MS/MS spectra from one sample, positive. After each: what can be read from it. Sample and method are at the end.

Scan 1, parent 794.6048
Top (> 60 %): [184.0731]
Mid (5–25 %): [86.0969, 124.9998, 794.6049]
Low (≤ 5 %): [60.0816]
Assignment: Lipid: PC O-38:5 (C46H84NO7P, [M+H]+). Only the total of carbons and double bonds is known. Retention time: 14.8 min.

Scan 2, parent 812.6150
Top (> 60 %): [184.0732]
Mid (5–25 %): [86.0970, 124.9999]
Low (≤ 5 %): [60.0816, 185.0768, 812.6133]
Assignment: [M+H]+ of PC 38:3, C46H86NO8P. Estimated probability 0.98. Retention time: 15.3 min.

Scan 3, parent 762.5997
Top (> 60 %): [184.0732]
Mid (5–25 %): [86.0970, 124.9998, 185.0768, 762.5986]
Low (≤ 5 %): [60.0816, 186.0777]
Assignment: Peaks explained: 184.0732 C5H15NO4P+, 124.9998 C2H6O4P+, 86.0970 C5H12N+. Level 3: PC 34:0 | C42H84NO8P | [M+H]+. Sum composition; the individual chains are not resolved. Retention time: 15.5 min.

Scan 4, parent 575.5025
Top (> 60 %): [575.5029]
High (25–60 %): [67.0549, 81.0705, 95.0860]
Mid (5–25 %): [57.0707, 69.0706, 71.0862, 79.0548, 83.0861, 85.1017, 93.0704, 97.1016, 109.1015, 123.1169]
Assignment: Likely formula C37H68O5 ([M+H-H2O]+, ion C37H67O4+). Class: Glycerolipids. Estimated probability 0.95. Retention time: 15.4 min.

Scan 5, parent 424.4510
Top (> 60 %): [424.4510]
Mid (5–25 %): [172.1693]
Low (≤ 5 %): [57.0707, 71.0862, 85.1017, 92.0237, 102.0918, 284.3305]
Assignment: Likely formula C28H57NO ([M+H]+, ion C28H58NO+). Estimated probability 0.97. Retention time: 15.3 min.
Structure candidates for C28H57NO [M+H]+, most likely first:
- CCCCCCCCCCCCCCCCCCN(C)C(=O)CCCCCCCC (in silico): 0.15
- N-octadecyldecanamide, CCCCCCCCCCCCCCCCCCNC(=O)CCCCCCCCC: 0.03
- not listed: 0.82

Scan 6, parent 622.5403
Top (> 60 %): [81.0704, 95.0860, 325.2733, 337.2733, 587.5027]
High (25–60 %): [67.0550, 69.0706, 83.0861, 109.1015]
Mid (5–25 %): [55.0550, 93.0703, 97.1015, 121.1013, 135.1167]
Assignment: Lipid: DG 17:1_18:2 (C38H68O5, [M+NH4]+). Chain lengths come from the fragments; sn-positions and double-bond positions are open. Retention time: 15.2 min.

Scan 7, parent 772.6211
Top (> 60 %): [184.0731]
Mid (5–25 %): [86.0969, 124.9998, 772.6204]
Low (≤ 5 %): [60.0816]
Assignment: Lipid: PC O-36:2 (C44H86NO7P, [M+H]+). Retention time: 15.3 min.

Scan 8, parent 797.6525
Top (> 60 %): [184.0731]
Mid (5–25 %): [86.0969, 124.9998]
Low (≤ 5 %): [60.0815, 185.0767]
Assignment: Ion formula C46H90N2O6P+; adduct and structure open. Class: Sphingolipids. Estimated probability 0.98. Retention time: 15.1 min.

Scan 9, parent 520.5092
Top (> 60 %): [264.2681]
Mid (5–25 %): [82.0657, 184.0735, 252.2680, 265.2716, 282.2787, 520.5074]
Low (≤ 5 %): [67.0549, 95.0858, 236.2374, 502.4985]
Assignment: Cer 18:1;O2/16:0, C34H67NO3, [M+H-H2O]+; ceramide by its class-specific fragments. Retention time: 14.8 min.

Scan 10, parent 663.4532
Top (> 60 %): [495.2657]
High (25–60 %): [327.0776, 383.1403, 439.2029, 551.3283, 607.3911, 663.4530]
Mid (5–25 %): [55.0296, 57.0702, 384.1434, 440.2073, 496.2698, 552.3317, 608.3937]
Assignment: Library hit: Tris(2,4-di-tert-butylphenyl)phosphate; C42H63O4P; [M+H]+; CC(C)(C)c1ccc(OP(=O)(Oc2ccc(C(C)(C)C)cc2C(C)(C)C)Oc2ccc(C(C)(C)C)cc2C(C)(C)C)c(C(C)(C)C)c1. (Organic acids and derivatives / Organic phosphoric acids and derivatives). Retention time: 15.2 min.

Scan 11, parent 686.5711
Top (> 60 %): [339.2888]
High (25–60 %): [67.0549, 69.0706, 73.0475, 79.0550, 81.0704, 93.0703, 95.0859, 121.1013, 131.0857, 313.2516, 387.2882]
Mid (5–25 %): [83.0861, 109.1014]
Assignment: [M+NH4]+ of DG 18:1_22:5, C43H72O5 (rule-based lipid annotation). Retention time: 15.4 min.

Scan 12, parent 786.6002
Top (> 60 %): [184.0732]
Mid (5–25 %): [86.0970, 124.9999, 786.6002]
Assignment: Fragments are those of a phosphatidylcholine. Mass fits PC 36:2, C44H84NO8P, as [M+H]+. Retention time: 15.0 min.

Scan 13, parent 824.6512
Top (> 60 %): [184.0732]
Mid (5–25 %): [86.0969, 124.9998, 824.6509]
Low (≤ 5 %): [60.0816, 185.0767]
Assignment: Lipid: PC O-40:4 (C48H90NO7P, [M+H]+). Retention time: 15.4 min.

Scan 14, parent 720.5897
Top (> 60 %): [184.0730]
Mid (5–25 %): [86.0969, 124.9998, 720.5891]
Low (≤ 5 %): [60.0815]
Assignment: Level 3: PC O-32:0 | C40H82NO7P | [M+H]+. Retention time: 15.1 min.

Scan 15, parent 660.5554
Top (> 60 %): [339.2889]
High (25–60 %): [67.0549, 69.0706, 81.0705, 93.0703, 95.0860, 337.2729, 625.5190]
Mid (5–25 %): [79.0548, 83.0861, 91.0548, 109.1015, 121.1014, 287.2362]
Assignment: Fragments are those of a diacylglycerol. Mass fits DG 38:5, C41H70O5, as [M+NH4]+. Only the total of carbons and double bonds is known. Retention time: 15.3 min.

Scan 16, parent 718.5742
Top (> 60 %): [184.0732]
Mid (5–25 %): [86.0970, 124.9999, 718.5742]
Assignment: [M+H]+ of PC O-32:1, C40H80NO7P (rule-based lipid annotation). Only the total of carbons and double bonds is known. Retention time: 15.0 min.

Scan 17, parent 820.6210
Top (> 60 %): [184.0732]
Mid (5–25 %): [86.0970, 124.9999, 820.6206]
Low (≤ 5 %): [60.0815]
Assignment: Lipid: PC O-40:6 (C48H86NO7P, [M+H]+). Retention time: 15.0 min.

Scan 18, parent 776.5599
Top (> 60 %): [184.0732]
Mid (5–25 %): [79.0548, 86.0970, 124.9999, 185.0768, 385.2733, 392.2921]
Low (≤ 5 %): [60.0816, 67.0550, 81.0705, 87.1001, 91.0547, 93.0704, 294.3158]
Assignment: Assigned ions: 385.2733 C18H42O6P+, 184.0732 C5H15NO4P+, 86.0970 C5H12N+. Ion formula C45H79NO7P+; adduct and structure open. Class: Glycerophospholipids. Estimated probability 0.98. Retention time: 15.0 min.

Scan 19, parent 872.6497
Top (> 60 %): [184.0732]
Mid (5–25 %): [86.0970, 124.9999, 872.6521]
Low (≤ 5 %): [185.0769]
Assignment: [M+H]+ of PC O-44:8, C52H90NO7P (rule-based lipid annotation). Only the total of carbons and double bonds is known. Retention time: 15.0 min.

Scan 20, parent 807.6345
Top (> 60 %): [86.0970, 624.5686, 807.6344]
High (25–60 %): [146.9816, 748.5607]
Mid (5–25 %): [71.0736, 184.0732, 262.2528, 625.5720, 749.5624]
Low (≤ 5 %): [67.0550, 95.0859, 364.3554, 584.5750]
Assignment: [M+Na]+ of SM 40:2;O2, C45H89N2O6P. Estimated probability 0.98. Retention time: 15.5 min.

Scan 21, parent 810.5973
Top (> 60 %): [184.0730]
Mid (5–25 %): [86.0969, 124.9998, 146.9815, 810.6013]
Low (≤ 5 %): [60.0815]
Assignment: Likely formula C46H84NO8P ([M+H]+, ion C46H85NO8P+). Estimated probability 0.94. Retention time: 15.3 min.

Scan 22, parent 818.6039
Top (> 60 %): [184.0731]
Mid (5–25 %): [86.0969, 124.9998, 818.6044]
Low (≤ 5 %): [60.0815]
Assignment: Fragment formulas: 184.0731 C5H15NO4P+, 124.9998 C2H6O4P+, 86.0969 C5H12N+. [M+H]+ of PC O-40:7, C48H84NO7P (rule-based lipid annotation). Sum composition; the individual chains are not resolved. Retention time: 14.8 min.

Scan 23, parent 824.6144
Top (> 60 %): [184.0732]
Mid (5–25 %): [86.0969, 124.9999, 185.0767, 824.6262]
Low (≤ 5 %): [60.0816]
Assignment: Fragment formulas: 184.0732 C5H15NO4P+, 124.9999 C2H6O4P+, 86.0969 C5H12N+. Ion formula C47H87NO8P+; adduct and structure open. Class: Glycerophospholipids. Estimated probability 0.99. Retention time: 15.0 min.

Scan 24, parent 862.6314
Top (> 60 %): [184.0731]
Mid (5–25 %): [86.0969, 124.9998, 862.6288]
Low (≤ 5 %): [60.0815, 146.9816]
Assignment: Likely formula C50H88NO8P ([M+H]+, ion C50H89NO8P+). Class: Glycerophospholipids. Estimated probability 0.93. Retention time: 15.2 min.

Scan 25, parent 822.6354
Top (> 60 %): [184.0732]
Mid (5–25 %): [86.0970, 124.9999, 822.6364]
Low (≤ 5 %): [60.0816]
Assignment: Lipid: PC O-40:5 (C48H88NO7P, [M+H]+). Retention time: 15.5 min.

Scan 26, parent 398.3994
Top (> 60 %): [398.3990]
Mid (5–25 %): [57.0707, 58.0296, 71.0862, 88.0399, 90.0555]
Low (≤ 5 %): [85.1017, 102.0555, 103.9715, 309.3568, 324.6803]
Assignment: Peaks explained: 90.0555 C3H8NO2+, 88.0399 C3H6NO2+, 85.1017 C6H13+, 71.0862 C5H11+, 58.0296 C2H4NO+, 57.0707 C4H9+. Likely formula C25H51NO2 ([M+H]+, ion C25H52NO2+). Estimated probability 0.94. Retention time: 15.4 min.

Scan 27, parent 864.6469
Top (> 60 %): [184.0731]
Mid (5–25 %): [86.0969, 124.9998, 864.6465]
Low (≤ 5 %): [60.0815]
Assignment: Fragments are those of a phosphatidylcholine. Mass fits PC 42:5, C50H90NO8P, as [M+H]+. Sum composition; the individual chains are not resolved. Retention time: 15.3 min.

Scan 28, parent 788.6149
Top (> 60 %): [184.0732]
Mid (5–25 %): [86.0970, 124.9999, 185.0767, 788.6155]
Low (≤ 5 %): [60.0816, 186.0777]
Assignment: Level 3: PC 36:1 | C44H86NO8P | [M+H]+. Retention time: 15.5 min.

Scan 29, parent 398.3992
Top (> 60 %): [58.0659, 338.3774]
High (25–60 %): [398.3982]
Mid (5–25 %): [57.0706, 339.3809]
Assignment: Ion formula C25H52NO2+; adduct and structure open. Estimated probability 1.00. Retention time: 15.0 min.

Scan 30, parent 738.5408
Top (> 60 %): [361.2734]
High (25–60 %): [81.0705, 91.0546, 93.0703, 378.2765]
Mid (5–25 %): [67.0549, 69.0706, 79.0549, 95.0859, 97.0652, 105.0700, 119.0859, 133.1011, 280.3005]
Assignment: Ion formula C42H77NO7P+; adduct and structure open. Class: Glycerophospholipids. Estimated probability 1.00. Retention time: 14.8 min.

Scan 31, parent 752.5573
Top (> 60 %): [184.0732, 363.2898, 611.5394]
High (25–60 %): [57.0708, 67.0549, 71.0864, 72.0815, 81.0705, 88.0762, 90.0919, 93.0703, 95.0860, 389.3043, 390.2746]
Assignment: Main product ions: 611.5394 C41H71O3+, 363.2898 C23H39O3+, 184.0732 C5H15NO4P+, 88.0762 C4H10NO+. Ion formula C43H79NO7P+; adduct and structure open. Class: Glycerophospholipids. Estimated probability 0.96. Retention time: 15.0 min.

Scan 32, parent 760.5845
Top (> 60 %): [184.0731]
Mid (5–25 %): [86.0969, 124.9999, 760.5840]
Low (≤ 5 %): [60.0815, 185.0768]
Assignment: PC 34:1, C42H82NO8P, [M+H]+; phosphatidylcholine by its class-specific fragments. Only the total of carbons and double bonds is known. Retention time: 14.9 min.

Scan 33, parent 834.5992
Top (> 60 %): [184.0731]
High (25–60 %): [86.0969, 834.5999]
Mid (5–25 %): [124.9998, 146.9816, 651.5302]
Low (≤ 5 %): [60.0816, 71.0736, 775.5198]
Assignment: [M+H]+ of PC 40:6, C48H84NO8P. Estimated probability 0.98. Retention time: 15.1 min.

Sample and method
Organism: Homo sapiens
Mass spectrometer: Q-Exactive MS
Study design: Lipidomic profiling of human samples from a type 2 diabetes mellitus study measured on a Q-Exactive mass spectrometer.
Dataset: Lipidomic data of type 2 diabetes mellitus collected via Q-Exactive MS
